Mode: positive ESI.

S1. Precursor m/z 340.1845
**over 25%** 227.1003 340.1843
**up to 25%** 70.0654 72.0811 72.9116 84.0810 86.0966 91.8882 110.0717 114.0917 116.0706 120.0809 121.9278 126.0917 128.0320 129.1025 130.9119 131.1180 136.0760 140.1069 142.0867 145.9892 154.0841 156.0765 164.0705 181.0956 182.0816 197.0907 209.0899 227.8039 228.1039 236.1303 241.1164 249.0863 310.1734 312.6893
Ion C14H27N3NaO5+, likely [M+Na]+ of C14H27N3O5; structure open. It comes off at 2.1 min.
Peak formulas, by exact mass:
70.0654 C4H8N+
72.0811 C4H10N+
84.0810 C5H10N+
86.0966 C5H12N+
110.0717 C5H8N3+
114.0917 C6H12NO+
116.0706 C5H10NO2+
120.0809 C8H10N+
126.0917 C7H12NO+
128.0320 C3H7NNaO3+
129.1025 C6H13N2O+
131.1180 C6H15N2O+
136.0760 C8H10NO+
140.1069 C8H14NO+
142.0867 C7H12NO2+
154.0841 C6H13NNaO2+
156.0765 C6H10N3O2+
164.0705 C9H10NO2+
181.0956 C7H14N2NaO2+
182.0816 C9H12NO3+
197.0907 C7H14N2NaO3+
209.0899 C8H14N2NaO3+
227.1003 C8H16N2NaO4+
241.1164 C9H18N2NaO4+ loss of C5H9NO
310.1734 C13H25N3NaO4+ loss of CH2O
340.1843 precursor

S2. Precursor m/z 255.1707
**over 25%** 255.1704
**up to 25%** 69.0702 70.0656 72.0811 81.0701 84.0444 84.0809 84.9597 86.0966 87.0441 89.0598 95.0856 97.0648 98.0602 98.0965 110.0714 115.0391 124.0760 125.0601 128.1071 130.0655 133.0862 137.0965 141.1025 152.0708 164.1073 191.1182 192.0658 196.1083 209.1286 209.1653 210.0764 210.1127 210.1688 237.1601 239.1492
Ion formula probably C13H23N2O3+. It comes off at 2.1 min.
Peak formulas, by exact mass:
69.0702 C5H9+
70.0656 C4H8N+
72.0811 C4H10N+
81.0701 C6H9+
84.0444 C4H6NO+
84.0809 C5H10N+
86.0966 C5H12N+
87.0441 C4H7O2+
95.0856 C7H11+
97.0648 C6H9O+
98.0602 C5H8NO+
98.0965 C6H12N+
115.0391 C5H7O3+
124.0760 C7H10NO+
125.0601 C7H9O2+
128.1071 C7H14NO+
130.0655 C9H8N+
137.0965 C9H13O+
141.1025 C7H13N2O+
152.0708 C8H10NO2+
164.1073 C10H14NO+ loss of C3H9NO2
191.1182 C11H15N2O+ loss of C2H8O2
209.1286 C11H17N2O2+ loss of C2H6O
209.1653 C12H21N2O+ loss of CH2O2
210.1127 C11H16NO3+ loss of C2H7N
237.1601 C13H21N2O2+ loss of H2O
255.1704 precursor

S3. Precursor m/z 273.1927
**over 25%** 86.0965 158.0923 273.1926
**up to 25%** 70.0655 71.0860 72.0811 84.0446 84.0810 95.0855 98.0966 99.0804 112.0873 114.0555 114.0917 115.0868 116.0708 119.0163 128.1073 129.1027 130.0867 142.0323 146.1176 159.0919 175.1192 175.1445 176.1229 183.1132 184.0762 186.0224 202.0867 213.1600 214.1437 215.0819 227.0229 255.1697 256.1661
Ion formula probably C12H25N4O3+. It comes off at 2.1 min.
Peak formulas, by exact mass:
70.0655 C4H8N+
71.0860 C5H11+
72.0811 C4H10N+
84.0446 C4H6NO+
84.0810 C5H10N+
86.0965 C5H12N+
95.0855 C7H11+
98.0966 C6H12N+
99.0804 C6H11O+
112.0873 C5H10N3+
114.0555 C5H8NO2+
114.0917 C6H12NO+
115.0868 C5H11N2O+
116.0708 C5H10NO2+
128.1073 C7H14NO+
129.1027 C6H13N2O+
130.0867 C6H12NO2+
146.1176 C7H16NO2+
158.0923 C6H12N3O2+
159.0919 C10H11N2+
175.1192 C6H15N4O2+ loss of C6H10O
175.1445 C8H19N2O2+ loss of C4H6N2O
183.1132 C9H15N2O2+ loss of C3H10N2O
213.1600 C11H21N2O2+ loss of CH4N2O
214.1437 C11H20NO3+ loss of CH5N3
256.1661 C12H22N3O3+ loss of NH3
273.1926 precursor

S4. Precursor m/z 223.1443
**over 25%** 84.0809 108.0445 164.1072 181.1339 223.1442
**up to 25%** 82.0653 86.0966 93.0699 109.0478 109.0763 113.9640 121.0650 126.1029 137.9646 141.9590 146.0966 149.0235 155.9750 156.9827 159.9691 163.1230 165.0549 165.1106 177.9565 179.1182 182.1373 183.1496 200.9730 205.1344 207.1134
Composition C12H19N2O2+; not identified further. It comes off at 2.1 min.
Peak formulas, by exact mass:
82.0653 C5H8N+
84.0809 C5H10N+
86.0966 C5H12N+
108.0445 C6H6NO+
109.0763 C6H9N2+
146.0966 C10H12N+ loss of C2H7NO2
163.1230 C10H15N2+ loss of C2H4O2
164.1072 C10H14NO+ loss of C2H5NO
179.1182 C10H15N2O+ loss of C2H4O
181.1339 C10H17N2O+ loss of C2H2O
205.1344 C12H17N2O+ loss of H2O
207.1134 C11H15N2O2+ loss of CH4
223.1442 precursor

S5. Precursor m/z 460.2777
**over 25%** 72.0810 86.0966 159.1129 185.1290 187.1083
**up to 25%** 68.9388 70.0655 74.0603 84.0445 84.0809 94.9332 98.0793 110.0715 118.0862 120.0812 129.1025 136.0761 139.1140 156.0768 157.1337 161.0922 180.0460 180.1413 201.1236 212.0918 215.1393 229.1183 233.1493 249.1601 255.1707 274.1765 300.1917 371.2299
Ion C20H38N5O7+, likely [M+H]+ of C20H37N5O7; structure open. Class: Carboxylic acids and derivatives. It comes off at 2.2 min.
Peak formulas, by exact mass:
70.0655 C4H8N+
72.0810 C4H10N+
74.0603 C3H8NO+
84.0445 C4H6NO+
84.0809 C5H10N+
86.0966 C5H12N+
110.0715 C5H8N3+
118.0862 C5H12NO2+
120.0812 C8H10N+
129.1025 C6H13N2O+
136.0761 C8H10NO+
156.0768 C6H10N3O2+
157.1337 C8H17N2O+
159.1129 C7H15N2O2+
161.0922 C6H13N2O3+
185.1290 C9H17N2O2+
187.1083 C8H15N2O3+
201.1236 C9H17N2O3+
212.0918 C10H14NO4+
215.1393 C10H19N2O3+
229.1183 C10H17N2O4+
233.1493 C10H21N2O4+
249.1601 C14H21N2O2+
255.1707 C13H23N2O3+
274.1765 C12H24N3O4+
300.1917 C14H26N3O4+
371.2299 C17H31N4O5+ loss of C3H7NO2
Ranked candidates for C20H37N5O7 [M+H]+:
0.11 CCC(C)C(NC(=O)C(NC(=O)C(N)CO)C(C)C)C(=O)NC(C)C(=O)NC(C)C(=O)O (in silico)
0.89 other

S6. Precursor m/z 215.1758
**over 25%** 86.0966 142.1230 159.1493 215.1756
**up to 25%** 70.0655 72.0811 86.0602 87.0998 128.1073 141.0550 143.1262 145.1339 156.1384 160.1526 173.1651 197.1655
Composition C11H23N2O2+; not identified further. Class: Carboxylic acids and derivatives. It comes off at 2.2 min.
Peak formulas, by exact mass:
72.0811 C4H10N+
86.0602 C4H8NO+
86.0966 C5H12N+
128.1073 C7H14NO+ loss of C4H9NO
142.1230 C8H16NO+ loss of C3H7NO
145.1339 C7H17N2O+ loss of C4H6O
156.1384 C9H18NO+ loss of C2H5NO
159.1493 C8H19N2O+ loss of C3H4O
215.1756 precursor

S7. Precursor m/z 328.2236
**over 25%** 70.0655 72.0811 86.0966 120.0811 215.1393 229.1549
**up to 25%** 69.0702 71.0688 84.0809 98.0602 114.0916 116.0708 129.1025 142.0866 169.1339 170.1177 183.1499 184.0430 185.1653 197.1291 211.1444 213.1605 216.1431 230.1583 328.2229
Composition C16H30N3O4+; not identified further. It comes off at 2.2 min.
Peak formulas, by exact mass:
69.0702 C5H9+
70.0655 C4H8N+
72.0811 C4H10N+
84.0809 C5H10N+
86.0966 C5H12N+
98.0602 C5H8NO+
114.0916 C6H12NO+
116.0708 C5H10NO2+
120.0811 C8H10N+
142.0866 C7H12NO2+
169.1339 C9H17N2O+
183.1499 C10H19N2O+
185.1653 C10H21N2O+
197.1291 C10H17N2O2+
211.1444 C11H19N2O2+
213.1605 C11H21N2O2+
215.1393 C10H19N2O3+
229.1549 C11H21N2O3+ loss of C5H9NO
328.2229 precursor

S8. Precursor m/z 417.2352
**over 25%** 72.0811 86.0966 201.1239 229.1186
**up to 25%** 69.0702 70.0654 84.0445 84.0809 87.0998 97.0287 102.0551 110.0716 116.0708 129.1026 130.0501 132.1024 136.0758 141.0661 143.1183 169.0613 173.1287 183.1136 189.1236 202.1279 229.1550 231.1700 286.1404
Ion C18H33N4O7+, likely [M+H]+ of C18H32N4O7; structure open. It comes off at 2.2 min.
Peak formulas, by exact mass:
69.0702 C5H9+
70.0654 C4H8N+
72.0811 C4H10N+
84.0445 C4H6NO+
84.0809 C5H10N+
86.0966 C5H12N+
97.0287 C5H5O2+
102.0551 C4H8NO2+
110.0716 C5H8N3+
116.0708 C5H10NO2+
129.1026 C6H13N2O+
132.1024 C6H14NO2+
136.0758 C8H10NO+
143.1183 C7H15N2O+
173.1287 C8H17N2O2+
183.1136 C9H15N2O2+
189.1236 C8H17N2O3+
201.1239 C9H17N2O3+
229.1186 C10H17N2O4+
231.1700 C11H23N2O3+
286.1404 C12H20N3O5+

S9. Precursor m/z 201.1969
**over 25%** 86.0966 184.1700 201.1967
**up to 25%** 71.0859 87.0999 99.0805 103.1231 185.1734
Level 2: C11H24N2O | [M+H]+ | C(CCCN)CNC(=O)CCCCC. It comes off at 2.2 min.
Peak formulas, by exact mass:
71.0859 C5H11+ (piece *CCCCC)
86.0966 C5H12N+ (piece *CCCCCN)
99.0805 C6H11O+ (piece *C(=O)CCCCC)
103.1231 C5H15N2+ (piece *NCCCCCN)
184.1700 C11H22NO+ loss of NH3
201.1967 precursor

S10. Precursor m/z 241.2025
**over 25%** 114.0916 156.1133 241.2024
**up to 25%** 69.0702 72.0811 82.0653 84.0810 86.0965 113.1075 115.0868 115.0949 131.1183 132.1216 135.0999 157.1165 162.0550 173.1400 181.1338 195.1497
Ion C12H25N4O+, likely [M+H]+ of C12H24N4O; structure open. Class: Carboxylic acids and derivatives. It comes off at 2.3 min.
Peak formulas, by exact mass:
69.0702 C5H9+
72.0811 C4H10N+
86.0965 C5H12N+
113.1075 C6H13N2+
114.0916 C6H12NO+
115.0868 C5H11N2O+
131.1183 C6H15N2O+
156.1133 C7H14N3O+ loss of C5H11N
173.1400 C7H17N4O+ loss of C5H8
195.1497 C11H19N2O+ loss of CH6N2
241.2024 precursor
Ranked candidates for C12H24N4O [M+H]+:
0.29 CC(=O)NCCCCNC(N)=NCC=C(C)C
0.24 CC(=O)NCCCCN(CC=C(C)C)C(=N)N
0.47 other

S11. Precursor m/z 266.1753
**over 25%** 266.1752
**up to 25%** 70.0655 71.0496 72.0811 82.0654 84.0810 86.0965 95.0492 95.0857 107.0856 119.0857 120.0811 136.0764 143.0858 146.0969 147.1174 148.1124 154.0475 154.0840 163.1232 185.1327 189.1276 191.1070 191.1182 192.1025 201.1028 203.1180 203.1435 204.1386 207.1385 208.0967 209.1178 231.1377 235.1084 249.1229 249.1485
Composition C15H24NO3+; not identified further. It comes off at 2.3 min.
Peak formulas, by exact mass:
70.0655 C4H8N+
71.0496 C4H7O+
72.0811 C4H10N+
82.0654 C5H8N+
84.0810 C5H10N+
86.0965 C5H12N+
95.0492 C6H7O+
95.0857 C7H11+
107.0856 C8H11+
119.0857 C9H11+
120.0811 C8H10N+
136.0764 C8H10NO+
143.0858 C11H11+
146.0969 C10H12N+
147.1174 C11H15+
148.1124 C10H14N+
185.1327 C14H17+ loss of CH7NO3
189.1276 C13H17O+ loss of C2H7NO2
191.1070 C12H15O2+ loss of C3H9NO
192.1025 C11H14NO2+ loss of C4H10O
203.1435 C14H19O+ loss of CH5NO2
204.1386 C13H18NO+ loss of C2H6O2
207.1385 C13H19O2+ loss of C2H5NO
208.0967 C11H14NO3+ loss of C4H10
209.1178 C12H17O3+ loss of C3H7N
231.1377 C15H19O2+ loss of H2O + NH3
249.1485 C15H21O3+ loss of NH3
266.1752 precursor

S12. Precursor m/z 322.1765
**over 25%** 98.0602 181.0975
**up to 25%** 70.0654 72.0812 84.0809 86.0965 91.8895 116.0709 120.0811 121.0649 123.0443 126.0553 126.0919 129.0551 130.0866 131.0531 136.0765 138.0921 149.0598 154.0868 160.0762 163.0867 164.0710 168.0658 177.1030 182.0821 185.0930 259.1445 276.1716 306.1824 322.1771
Composition C16H24N3O4+; not identified further. It comes off at 2.3 min.
Peak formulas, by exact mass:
70.0654 C4H8N+
72.0812 C4H10N+
84.0809 C5H10N+
86.0965 C5H12N+
98.0602 C5H8NO+
120.0811 C8H10N+
121.0649 C8H9O+
123.0443 C7H7O2+
126.0553 C6H8NO2+
126.0919 C7H12NO+
130.0866 C6H12NO2+
136.0765 C8H10NO+
138.0921 C8H12NO+
149.0598 C9H9O2+
154.0868 C8H12NO2+
160.0762 C10H10NO+
163.0867 C9H11N2O+
164.0710 C9H10NO2+
168.0658 C8H10NO3+
177.1030 C10H13N2O+
181.0975 C9H13N2O2+
182.0821 C9H12NO3+
185.0930 C8H13N2O3+
259.1445 C15H19N2O2+ loss of CH5NO2
276.1716 C15H22N3O2+ loss of CH2O2
322.1771 precursor

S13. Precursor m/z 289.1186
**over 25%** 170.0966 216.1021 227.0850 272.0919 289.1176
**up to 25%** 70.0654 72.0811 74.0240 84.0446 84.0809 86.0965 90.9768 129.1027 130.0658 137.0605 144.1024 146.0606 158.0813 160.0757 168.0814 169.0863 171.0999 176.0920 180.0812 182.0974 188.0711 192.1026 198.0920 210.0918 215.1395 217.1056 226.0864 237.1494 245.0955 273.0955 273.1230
Ion C15H17N2O4+, likely [M+H]+ of C15H16N2O4; structure open. Class: Harmala alkaloids. It comes off at 2.4 min.
Peak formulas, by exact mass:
70.0654 C4H8N+
72.0811 C4H10N+
84.0809 C5H10N+
86.0965 C5H12N+
130.0658 C9H8N+
146.0606 C9H8NO+
158.0813 C7H12NO3+
160.0757 C10H10NO+
168.0814 C12H10N+
169.0863 C9H13O3+
170.0966 C12H12N+
180.0812 C13H10N+
182.0974 C13H12N+
188.0711 C11H10NO2+
192.1026 C11H14NO2+ loss of C4H3NO2
198.0920 C13H12NO+ loss of C2H5NO3
210.0918 C14H12NO+ loss of CH5NO3
216.1021 C13H14NO2+ loss of C2H3NO2
226.0864 C14H12NO2+ loss of CH5NO2
272.0919 C15H14NO4+ loss of NH3
289.1176 precursor
Ranked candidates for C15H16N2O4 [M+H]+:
0.50 O=C(O)CCC1NC(C(=O)O)Cc2c1[nH]c1ccccc21
0.05 O=C(O)CCC1(C(=O)O)NCCc2c1[nH]c1ccccc21
0.45 other

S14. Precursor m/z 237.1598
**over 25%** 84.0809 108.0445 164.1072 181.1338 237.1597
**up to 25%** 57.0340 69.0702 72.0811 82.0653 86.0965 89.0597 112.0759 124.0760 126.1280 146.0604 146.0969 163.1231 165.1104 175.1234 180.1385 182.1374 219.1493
Ion C13H21N2O2+, likely [M+H]+ of C13H20N2O2; structure open. It comes off at 2.4 min.
Peak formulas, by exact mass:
82.0653 C5H8N+
84.0809 C5H10N+
86.0965 C5H12N+
108.0445 C6H6NO+
126.1280 C8H16N+
146.0969 C10H12N+ loss of C3H9NO2
163.1231 C10H15N2+ loss of C3H6O2
164.1072 C10H14NO+ loss of C3H7NO
175.1234 C11H15N2+ loss of C2H6O2
181.1338 C10H17N2O+ loss of C3H4O
219.1493 C13H19N2O+ loss of H2O
237.1597 precursor

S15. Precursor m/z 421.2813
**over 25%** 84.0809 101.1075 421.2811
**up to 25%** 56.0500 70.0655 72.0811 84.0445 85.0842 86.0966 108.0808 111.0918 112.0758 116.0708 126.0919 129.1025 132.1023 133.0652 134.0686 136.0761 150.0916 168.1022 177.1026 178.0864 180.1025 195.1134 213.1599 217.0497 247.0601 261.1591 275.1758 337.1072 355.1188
Ion C22H37N4O4+, likely [M+H]+ of C22H36N4O4; structure open. It comes off at 2.5 min.
Peak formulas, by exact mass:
56.0500 C3H6N+
70.0655 C4H8N+
72.0811 C4H10N+
84.0809 C5H10N+
86.0966 C5H12N+
101.1075 C5H13N2+
108.0808 C7H10N+
111.0918 C6H11N2+
112.0758 C6H10NO+
129.1025 C6H13N2O+
133.0652 C9H9O+
136.0761 C8H10NO+
150.0916 C9H12NO+
168.1022 C9H14NO2+
180.1025 C10H14NO2+
195.1134 C10H15N2O2+
213.1599 C11H21N2O2+
217.0497 C12H9O4+
275.1758 C16H23N2O2+
421.2811 precursor

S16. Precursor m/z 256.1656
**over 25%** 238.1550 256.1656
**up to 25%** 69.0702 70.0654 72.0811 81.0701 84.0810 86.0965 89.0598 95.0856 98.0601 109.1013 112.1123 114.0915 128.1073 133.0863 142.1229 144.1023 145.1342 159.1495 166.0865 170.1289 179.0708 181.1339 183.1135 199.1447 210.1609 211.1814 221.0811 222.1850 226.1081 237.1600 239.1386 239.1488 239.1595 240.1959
Composition C12H22N3O3+; not identified further. It comes off at 2.5 min.
Peak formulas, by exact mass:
69.0702 C5H9+
70.0654 C4H8N+
72.0811 C4H10N+
81.0701 C6H9+
84.0810 C5H10N+
86.0965 C5H12N+
95.0856 C7H11+
98.0601 C5H8NO+
109.1013 C8H13+
112.1123 C7H14N+
114.0915 C6H12NO+
128.1073 C7H14NO+
142.1229 C8H16NO+
144.1023 C7H14NO2+
159.1495 C8H19N2O+ loss of C4H3NO2
166.0865 C9H12NO2+ loss of C3H10N2O
170.1289 C8H16N3O+ loss of C4H6O2
181.1339 C10H17N2O+ loss of C2H5NO2
183.1135 C9H15N2O2+ loss of C3H7NO
210.1609 C11H20N3O+ loss of CH2O2
238.1550 C12H20N3O2+ loss of H2O
239.1386 C12H19N2O3+ loss of NH3
256.1656 precursor

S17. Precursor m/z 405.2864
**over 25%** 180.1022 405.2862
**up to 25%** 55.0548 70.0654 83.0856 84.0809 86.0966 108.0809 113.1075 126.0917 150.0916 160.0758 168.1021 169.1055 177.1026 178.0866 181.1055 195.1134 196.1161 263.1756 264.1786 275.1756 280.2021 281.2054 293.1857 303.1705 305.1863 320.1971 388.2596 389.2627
Ion formula probably C22H37N4O3+. It comes off at 2.5 min.
Peak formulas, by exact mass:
55.0548 C4H7+
83.0856 C6H11+
84.0809 C5H10N+
86.0966 C5H12N+
108.0809 C7H10N+
113.1075 C6H13N2+
126.0917 C7H12NO+
150.0916 C9H12NO+
168.1021 C9H14NO2+
177.1026 C10H13N2O+
178.0866 C10H12NO2+
180.1022 C10H14NO2+
195.1134 C10H15N2O2+
263.1756 C15H23N2O2+
275.1756 C16H23N2O2+
280.2021 C15H26N3O2+
303.1705 C17H23N2O3+
320.1971 C17H26N3O3+ loss of C5H11N
388.2596 C22H34N3O3+ loss of NH3
405.2862 precursor

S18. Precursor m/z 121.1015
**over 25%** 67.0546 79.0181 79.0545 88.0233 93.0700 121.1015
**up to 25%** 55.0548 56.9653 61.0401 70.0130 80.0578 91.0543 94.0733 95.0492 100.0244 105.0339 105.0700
Composition C9H13+; not identified further. It comes off at 2.6 min.
Peak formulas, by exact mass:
55.0548 C4H7+ loss of C5H6
67.0546 C5H7+ loss of C4H6
79.0545 C6H7+ loss of C3H6
91.0543 C7H7+ loss of C2H6
93.0700 C7H9+ loss of C2H4
105.0700 C8H9+ loss of CH4
121.1015 precursor
